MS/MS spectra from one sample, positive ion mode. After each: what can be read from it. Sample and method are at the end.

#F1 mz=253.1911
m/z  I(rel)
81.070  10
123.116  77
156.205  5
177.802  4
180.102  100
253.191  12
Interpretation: C14H25N2O2+; most likely C14H24N2O2 as [M+H]+. No structure assigned. Eluted at 5.9 min.
Assigned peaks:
81.070 C6H9+ (C8H16N2O2 lost)
123.116 C9H15+ (C5H10N2O2 lost)
180.102 C10H14NO2+ (C4H11N lost)
253.191 precursor
Candidates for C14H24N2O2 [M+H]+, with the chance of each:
CC1CC(=O)N(C2CC(C)(C)NC(C)(C)C2)C1=O: 34%
1-(2,2,6,6-tetramethylpiperidin-4-yl)piperidine-2,6-dione, CC1(C)CC(N2C(=O)CCCC2=O)CC(C)(C)N1: 15%
other: 51%

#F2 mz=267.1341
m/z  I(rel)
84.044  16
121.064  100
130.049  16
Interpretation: C13H19N2O4+; most likely C13H18N2O4 as [M+H]+. No structure assigned. Eluted at 4.5 min.
Assigned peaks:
84.044 C4H6NO+ (C9H13NO3 lost)
121.064 C8H9O+ (C5H10N2O3 lost)
130.049 C5H8NO3+ (C8H11NO lost)
Candidates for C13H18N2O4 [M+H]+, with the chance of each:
gamma-glutamyltyramine, NC(CCC(=O)NCCc1ccc(O)cc1)C(=O)O: 56%
other: 44%

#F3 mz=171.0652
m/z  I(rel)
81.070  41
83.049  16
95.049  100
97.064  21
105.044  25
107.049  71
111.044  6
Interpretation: C8H11O4+; most likely C8H10O4 as [M+H]+. No structure assigned. Eluted at 6.3 min.
Assigned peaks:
81.070 C6H9+ (C2H2O4 lost)
83.049 C5H7O+ (C3H4O3 lost)
95.049 C6H7O+ (C2H4O3 lost)
97.064 C6H9O+ (C2H2O3 lost)
107.049 C7H7O+ (CH2O2 + H2O lost)
111.044 C6H7O2+ (C2H4O2 lost)
Candidates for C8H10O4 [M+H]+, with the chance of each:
1,6-dihydroxy-5-methylcyclohexa-2,4-dienecarboxylic acid, CC1=CC=CC(O)(C(=O)O)C1O: 7%
5,6-dihydroxy-3a,4,5,6-tetrahydro-3H-2-benzofuran-1-one, O=C1OCC2CC(O)C(O)C=C12: 4%
5-hydroxy-4,10-dioxatricyclo[5.2.1.02,6]decan-3-one, O=C1OC(O)C2C3CCC(O3)C12: 3%
other: 86%

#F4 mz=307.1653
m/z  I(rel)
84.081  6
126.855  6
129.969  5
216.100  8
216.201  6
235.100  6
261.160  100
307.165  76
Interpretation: Composition C16H23N2O4+; not identified further. Eluted at 4.2 min.
Assigned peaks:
84.081 C5H10N+
216.100 C13H14NO2+ (C3H9NO2 lost)
261.160 C15H21N2O2+ (CH2O2 lost)
307.165 precursor

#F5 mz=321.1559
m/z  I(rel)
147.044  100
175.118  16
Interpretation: C15H21N4O4+; most likely C15H20N4O4 as [M+H]+. No structure assigned. Eluted at 5.8 min.
Assigned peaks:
147.044 C9H7O2+ (C6H14N4O2 lost)
175.118 C6H15N4O2+ (C9H6O2 lost)
Candidates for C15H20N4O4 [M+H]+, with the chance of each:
N=C(N)NCCCC(NC(=O)C=Cc1ccc(O)cc1)C(=O)O (in silico): 11%
NC(N)=NCCCC(N)C(=O)OC(=O)C=Cc1ccc(O)cc1: 4%
N=C(NCCCC(N)C(=O)O)NC(=O)C=Cc1ccc(O)cc1 (in silico): 4%
other: 81%

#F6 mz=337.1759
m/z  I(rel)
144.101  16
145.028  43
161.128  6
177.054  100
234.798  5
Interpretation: C17H25N2O5+; most likely C17H24N2O5 as [M+H]+. No structure assigned. Eluted at 6.1 min.
Assigned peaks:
144.101 C7H14NO2+ (C10H11NO3 lost)
145.028 C9H5O2+ (C8H20N2O3 lost)
161.128 C7H17N2O2+ (C10H8O3 lost)
177.054 C10H9O3+ (C7H16N2O2 lost)

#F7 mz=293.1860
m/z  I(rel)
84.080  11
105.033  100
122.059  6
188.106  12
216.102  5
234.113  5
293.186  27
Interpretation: C16H25N2O3+; most likely C16H25N2O3 as [M]+. No structure assigned. Eluted at 5.8 min.
Assigned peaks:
84.080 C5H10N+
105.033 C7H5O+ (C9H20N2O2 lost)
122.059 C7H8NO+ (C9H17NO2 lost)
188.106 C12H14NO+ (C4H11NO2 lost)
216.102 C13H14NO2+ (C3H11NO lost)
293.186 precursor
Candidates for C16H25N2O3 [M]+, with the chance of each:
C[N+](C)(C)CCCCC(NC(=O)c1ccccc1)C(=O)O (in silico): 15%
other: 85%

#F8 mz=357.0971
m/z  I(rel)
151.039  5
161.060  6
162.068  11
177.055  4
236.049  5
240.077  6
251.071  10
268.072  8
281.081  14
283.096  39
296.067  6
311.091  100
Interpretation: Composition C19H17O7+; not identified further. Eluted at 5.5 min.
Assigned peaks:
151.039 C8H7O3+
161.060 C10H9O2+ (C9H8O5 lost)
162.068 C10H10O2+•
177.055 C10H9O3+ (C9H8O4 lost)
281.081 C17H13O4+ (C2H4O3 lost)
283.096 C17H15O4+ (C2H2O3 lost)
311.091 C18H15O5+ (CH2O2 lost)

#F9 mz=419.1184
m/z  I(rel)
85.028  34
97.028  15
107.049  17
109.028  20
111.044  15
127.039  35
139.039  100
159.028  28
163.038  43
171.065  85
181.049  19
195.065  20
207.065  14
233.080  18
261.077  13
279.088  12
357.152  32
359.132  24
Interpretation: C17H23O12+; most likely C17H22O12 as [M+H]+. No structure assigned. Eluted at 6.2 min.
Assigned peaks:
85.028 C4H5O2+
97.028 C5H5O2+
107.049 C7H7O+
109.028 C6H5O2+
111.044 C6H7O2+
127.039 C6H7O3+
139.039 C7H7O3+
159.028 C6H7O5+
163.038 C9H7O3+
171.065 C8H11O4+
181.049 C9H9O4+
195.065 C10H11O4+
207.065 C11H11O4+
233.080 C13H13O4+ (C4H10O8 lost)
Candidates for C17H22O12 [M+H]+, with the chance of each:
COc1cc(OC2OC(COC(=O)CC(=O)O)C(O)C(O)C2O)cc(OC)c1O (in silico): 15%
other: 85%

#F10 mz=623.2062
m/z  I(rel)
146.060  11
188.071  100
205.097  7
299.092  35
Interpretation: No confident match or formula. Eluted at 5.6 min.

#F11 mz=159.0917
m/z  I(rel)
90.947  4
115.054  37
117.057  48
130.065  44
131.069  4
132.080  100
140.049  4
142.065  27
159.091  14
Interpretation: C10H11N2+; most likely C10H10N2 as [M+H]+. No structure assigned. Eluted at 5.7 min.
Assigned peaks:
115.054 C9H7+ (CH4N2 lost)
117.057 C8H7N+•
130.065 C9H8N+ (CH3N lost)
132.080 C9H10N+ (HCN lost)
142.065 C10H8N+ (NH3 lost)
159.091 precursor
Candidates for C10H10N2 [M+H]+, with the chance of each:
1,2,3,4-tetrahydropyrrolo[2,3-b]indole, c1ccc2c3c([nH]c2c1)NCC3: 39%
3-(aziridin-2-yl)-1H-indole, c1ccc2c(C3CN3)c[nH]c2c1: 10%
2-(1H-indol-3-yl)ethanimine, N=CCc1c[nH]c2ccccc12: 6%
other: 45%

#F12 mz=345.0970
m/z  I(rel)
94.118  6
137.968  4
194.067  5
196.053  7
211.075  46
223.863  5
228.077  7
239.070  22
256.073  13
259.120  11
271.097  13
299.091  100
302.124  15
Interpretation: C18H17O7+; most likely C18H16O7 as [M+H]+. No structure assigned. Eluted at 5.5 min.
Assigned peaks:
211.075 C14H11O2+ (C4H6O5 lost)
239.070 C15H11O3+ (C3H6O4 lost)
256.073 C15H12O4+•
271.097 C16H15O4+ (C2H2O3 lost)
299.091 C17H15O5+ (CH2O2 lost)
Candidates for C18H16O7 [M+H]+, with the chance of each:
COc1cc(-c2oc3cc(OC)c(O)cc3c2CC(=O)O)ccc1O (in silico): 16%
COc1cc(C=O)cc(-c2cc(C=CC(=O)O)cc(OC)c2O)c1O: 7%
other: 77%

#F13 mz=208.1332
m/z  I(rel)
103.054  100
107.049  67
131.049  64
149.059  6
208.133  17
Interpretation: Composition C12H18NO2+; not identified further. Eluted at 4.7 min.
Assigned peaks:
103.054 C8H7+ (C4H11NO2 lost)
107.049 C7H7O+ (C5H11NO lost)
131.049 C9H7O+ (C3H11NO lost)
149.059 C9H9O2+ (C3H9N lost)
208.133 precursor

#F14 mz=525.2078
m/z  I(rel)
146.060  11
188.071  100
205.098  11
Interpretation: Unknown. Eluted at 5.5 min.

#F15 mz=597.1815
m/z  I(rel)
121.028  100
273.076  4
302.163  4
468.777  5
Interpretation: Composition C27H33O15+; not identified further. Eluted at 6.4 min.
Assigned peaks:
121.028 C7H5O2+
273.076 C15H13O5+

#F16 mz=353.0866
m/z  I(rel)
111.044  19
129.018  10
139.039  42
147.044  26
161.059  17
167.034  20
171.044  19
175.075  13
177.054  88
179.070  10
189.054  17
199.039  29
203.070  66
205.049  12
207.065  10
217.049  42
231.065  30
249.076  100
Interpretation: C16H17O9+; most likely C16H16O9 as [M+H]+. No structure assigned. Eluted at 5.9 min.
Assigned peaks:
111.044 C6H7O2+
129.018 C5H5O4+
139.039 C7H7O3+
147.044 C9H7O2+
161.059 C10H9O2+ (C6H8O7 lost)
167.034 C8H7O4+ (C8H10O5 lost)
171.044 C11H7O2+ (C5H10O7 lost)
175.075 C11H11O2+ (C5H6O7 lost)
177.054 C10H9O3+ (C6H8O6 lost)
179.070 C10H11O3+ (C6H6O6 lost)
189.054 C11H9O3+ (C5H8O6 lost)
199.039 C12H7O3+ (C4H10O6 lost)
203.070 C12H11O3+ (C4H6O6 lost)
205.049 C11H9O4+ (C5H8O5 lost)
207.065 C11H11O4+ (C5H6O5 lost)
217.049 C12H9O4+ (C4H8O5 lost)
231.065 C13H11O4+ (C3H6O5 lost)
249.076 C13H13O5+ (C3H4O4 lost)

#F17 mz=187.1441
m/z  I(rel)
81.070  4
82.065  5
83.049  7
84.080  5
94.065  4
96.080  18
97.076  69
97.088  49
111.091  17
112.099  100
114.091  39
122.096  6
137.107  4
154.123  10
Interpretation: C9H19N2O2+; most likely C9H18N2O2 as [M+H]+. No structure assigned. Eluted at 4.5 min.
Assigned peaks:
81.070 C6H9+ (C3H10N2O2 lost)
82.065 C5H8N+ (C4H11NO2 lost)
83.049 C5H7O+ (C4H12N2O lost)
84.080 C5H10N+ (C4H9NO2 lost)
94.065 C6H8N+ (C3H11NO2 lost)
96.080 C6H10N+ (C3H9NO2 lost)
97.076 C5H9N2+ (C4H10O2 lost)
111.091 C6H11N2+ (C3H8O2 lost)
114.091 C6H12NO+ (C3H7NO lost)
122.096 C8H12N+ (CH7NO2 lost)
137.107 C8H13N2+ (CH6O2 lost)

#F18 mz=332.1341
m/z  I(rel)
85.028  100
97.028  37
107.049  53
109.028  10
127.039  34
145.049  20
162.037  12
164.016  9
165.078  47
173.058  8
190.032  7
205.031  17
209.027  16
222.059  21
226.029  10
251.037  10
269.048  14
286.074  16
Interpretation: Composition C14H22NO8+; not identified further. Likely class: Organooxygen compounds. Eluted at 4.6 min.
Assigned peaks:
85.028 C4H5O2+
97.028 C5H5O2+
107.049 C7H7O+
109.028 C6H5O2+
127.039 C6H7O3+
145.049 C6H9O4+ (C8H13NO4 lost)
165.078 C9H11NO2+•

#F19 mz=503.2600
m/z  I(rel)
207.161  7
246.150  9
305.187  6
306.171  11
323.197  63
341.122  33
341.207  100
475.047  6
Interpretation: C23H39N2O10+; most likely C23H38N2O10 as [M+H]+. No structure assigned. Eluted at 5.0 min.
Assigned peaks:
306.171 C20H22N2O+•
323.197 C17H27N2O4+ (C6H12O6 lost)
341.122 C16H21O8+ (C7H18N2O2 lost)
341.207 C17H29N2O5+ (C6H10O5 lost)

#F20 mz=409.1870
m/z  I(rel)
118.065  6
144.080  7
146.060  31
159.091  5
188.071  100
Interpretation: Composition C22H25N4O4+; not identified further. Eluted at 5.6 min.
Assigned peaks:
118.065 C8H8N+
144.080 C10H10N+
146.060 C9H8NO+
159.091 C10H11N2+
188.071 C11H10NO2+
Candidates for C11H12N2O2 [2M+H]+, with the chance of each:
Tryptophan, NC(Cc1c[nH]c2ccccc12)C(=O)O: 30%
other: 70%

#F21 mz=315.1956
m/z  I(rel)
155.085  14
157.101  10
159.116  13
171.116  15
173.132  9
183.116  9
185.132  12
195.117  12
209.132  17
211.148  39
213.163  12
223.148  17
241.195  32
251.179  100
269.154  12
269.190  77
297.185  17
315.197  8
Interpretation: Composition C20H27O3+; not identified further. Eluted at 4.8 min.
Assigned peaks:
155.085 C12H11+ (C8H16O3 lost)
157.101 C12H13+ (C8H14O3 lost)
159.116 C12H15+ (C8H12O3 lost)
171.116 C13H15+ (C7H12O3 lost)
173.132 C13H17+ (C7H10O3 lost)
183.116 C14H15+ (C6H12O3 lost)
185.132 C14H17+ (C6H10O3 lost)
195.117 C15H15+ (C5H12O3 lost)
209.132 C16H17+ (C4H10O3 lost)
211.148 C16H19+ (C4H8O3 lost)
213.163 C16H21+ (C4H6O3 lost)
223.148 C17H19+ (C3H8O3 lost)
241.195 C18H25+ (C2H2O3 lost)
251.179 C19H23+ (CH2O2 + H2O lost)
269.190 C19H25O+ (CH2O2 lost)
297.185 C20H25O2+ (H2O lost)
315.197 precursor

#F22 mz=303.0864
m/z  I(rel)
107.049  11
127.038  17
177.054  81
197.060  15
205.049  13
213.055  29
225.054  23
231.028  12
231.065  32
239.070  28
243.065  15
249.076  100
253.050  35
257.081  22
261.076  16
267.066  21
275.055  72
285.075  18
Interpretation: C16H15O6+; most likely C16H14O6 as [M+H]+. No structure assigned. Eluted at 5.3 min.
Assigned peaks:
107.049 C7H7O+ (C9H8O5 lost)
127.038 C6H7O3+ (C10H8O3 lost)
177.054 C10H9O3+ (C6H6O3 lost)
197.060 C13H9O2+ (C3H6O4 lost)
205.049 C11H9O4+ (C5H6O2 lost)
213.055 C13H9O3+ (C3H6O3 lost)
225.054 C14H9O3+ (C2H6O3 lost)
231.028 C12H7O5+ (C4H8O lost)
231.065 C13H11O4+ (C3H4O2 lost)
239.070 C15H11O3+ (CH2O2 + H2O lost)
243.065 C14H11O4+ (C2H4O2 lost)
249.076 C13H13O5+ (C3H2O lost)
253.050 C15H9O4+ (CH6O2 lost)
275.055 C14H11O6+ (C2H4 lost)
285.075 C16H13O5+ (H2O lost)

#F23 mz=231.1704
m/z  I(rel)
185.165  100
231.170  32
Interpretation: C11H23N2O3+; most likely C11H22N2O3 as [M+H]+. No structure assigned. Eluted at 6.2 min.
Assigned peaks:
185.165 C10H21N2O+ (CH2O2 lost)
231.170 precursor

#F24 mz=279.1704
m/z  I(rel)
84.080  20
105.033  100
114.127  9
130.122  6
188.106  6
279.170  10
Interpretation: Composition C15H23N2O3+; not identified further. Eluted at 5.9 min.
Assigned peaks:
84.080 C5H10N+ (C10H13NO3 lost)
105.033 C7H5O+ (C8H18N2O2 lost)
114.127 C7H16N+ (C8H7NO3 lost)
130.122 C7H16NO+ (C8H7NO2 lost)
188.106 C12H14NO+ (C3H9NO2 lost)
279.170 precursor
Candidates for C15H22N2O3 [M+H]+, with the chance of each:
ethyl (2S)-6-amino-2-benzamidohexanoate, CCOC(=O)C(CCCCN)NC(=O)c1ccccc1: 7%
CN(C)CCCCC(NC(=O)c1ccccc1)C(=O)O (in silico): 6%
other: 87%

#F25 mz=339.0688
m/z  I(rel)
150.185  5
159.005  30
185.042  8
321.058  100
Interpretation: C13H16NaO9+; most likely C13H16O9 as [M+Na]+. No structure assigned. Eluted at 4.2 min.
Assigned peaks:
159.005 C7H4NaO3+ (C6H12O6 lost)
185.042 C6H10NaO5+ (C7H6O4 lost)
321.058 C13H14NaO8+ (H2O lost)

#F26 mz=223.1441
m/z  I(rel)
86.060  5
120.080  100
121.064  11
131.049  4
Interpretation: Composition C12H19N2O2+; not identified further. Eluted at 5.6 min.
Assigned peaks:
86.060 C4H8NO+ (C8H11NO lost)
120.080 C8H10N+ (C4H9NO2 lost)
121.064 C8H9O+ (C4H10N2O lost)
131.049 C9H7O+ (C3H12N2O lost)

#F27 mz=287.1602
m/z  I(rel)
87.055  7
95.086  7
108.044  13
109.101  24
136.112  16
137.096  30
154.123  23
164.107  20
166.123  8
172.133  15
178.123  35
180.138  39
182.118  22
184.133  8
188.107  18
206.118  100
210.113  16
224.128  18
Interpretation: C13H23N2O5+; most likely C13H22N2O5 as [M+H]+. No structure assigned. Eluted at 5.9 min.
Assigned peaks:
87.055 C3H7N2O+
95.086 C7H11+ (C6H12N2O5 lost)
108.044 C6H6NO+ (C7H17NO4 lost)
109.101 C8H13+ (C5H10N2O5 lost)
136.112 C9H14N+ (C4H9NO5 lost)
137.096 C9H13O+ (C4H10N2O4 lost)
154.123 C9H16NO+ (C4H7NO4 lost)
164.107 C10H14NO+ (C3H9NO4 lost)
166.123 C10H16NO+ (C3H7NO4 lost)
172.133 C9H18NO2+ (C4H5NO3 lost)
178.123 C11H16NO+ (C2H7NO4 lost)
180.138 C11H18NO+ (C2H5NO4 lost)
182.118 C10H16NO2+ (C3H7NO3 lost)
184.133 C10H18NO2+ (C3H5NO3 lost)
188.107 C12H14NO+ (CH9NO4 lost)
206.118 C12H16NO2+ (CH7NO3 lost)
210.113 C11H16NO3+ (C2H7NO2 lost)
224.128 C12H18NO3+ (CH5NO2 lost)

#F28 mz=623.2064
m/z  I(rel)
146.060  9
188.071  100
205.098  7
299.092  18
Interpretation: No annotation. Eluted at 5.7 min.

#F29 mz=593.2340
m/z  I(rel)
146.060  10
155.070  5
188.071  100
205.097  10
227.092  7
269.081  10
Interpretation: Not annotated. Eluted at 5.7 min.

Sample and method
Organism or sample type: Sorghum bicolor
Instrument: Orbitrap Fusion
Method: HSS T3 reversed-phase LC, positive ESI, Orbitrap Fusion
Strain: accession PI29
Material: root
Project: Sorghum Root Metabolomics
